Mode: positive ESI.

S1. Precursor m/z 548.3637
87.044:8[C4H7O2+] 89.060:100[C4H9O2+] 90.063:3 131.070:4 133.086:72[C6H13O3+] 134.089:4 177.112:20[C8H17O4+] 221.139:3 231.054:7 387.133:3 503.306:6[C22H47O12+] 548.365:4[C24H54NO12+ (precursor)]
Assignment: C24H54NO12+; most likely C24H50O12 as [M+NH4]+. No structure assigned. Class: Organooxygen compounds. (p = 0.93). Retention 122 s.
Possible structures for C24H50O12 [M+NH4]+ (probability): CCOCCOCCOCCOCCOCCOCCOCCOCCOCCOCCOCCO (in silico) (0.13) | something else (0.87)

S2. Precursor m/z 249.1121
95.086:6[C7H11+] 97.065:10[C6H9O+] 129.070:6[C10H9+] 131.086:12[C10H11+] 141.091:42[C8H13O2+] 159.081:23[C11H11O+] 161.012:8 161.096:8[C11H13O+] 187.076:18[C12H11O2+] 187.133:9 189.091:11[C12H13O2+] 204.079:8[C12H12O3+•] 231.102:6[C14H15O3+] 249.112:100[C14H17O4+ (precursor)]
Assignment: Composition C14H17O4+; not identified further. (p = 1.00). Retention 122 s.

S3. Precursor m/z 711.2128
87.044:21[C4H7O2+] 89.060:64[C4H9O2+] 95.049:6[C6H7O+] 111.044:6[C6H7O2+] 113.060:10[C6H9O2+] 133.086:35[C6H13O3+] 140.068:11 203.031:19[C9H8NaO4+] 220.034:21[C9H9NaO5+•] 365.086:7 383.094:7[C15H20NaO10+] 549.159:100[C24H30NaO13+] 550.158:32 711.213:60[C30H40NaO18+ (precursor)]
Assignment: C30H40NaO18+; most likely C30H40O18 as [M+Na]+. No structure assigned. Class: Tannins. (p = 0.94). Retention 122 s.

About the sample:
Organism: Homo sapiens
MS platform: Q Exactive
Material: feces
Extract: ethanol-water (9:1)
Time: day 7
Method: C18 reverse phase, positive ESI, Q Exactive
Keywords: SEED, untargeted metabolomics, fecal
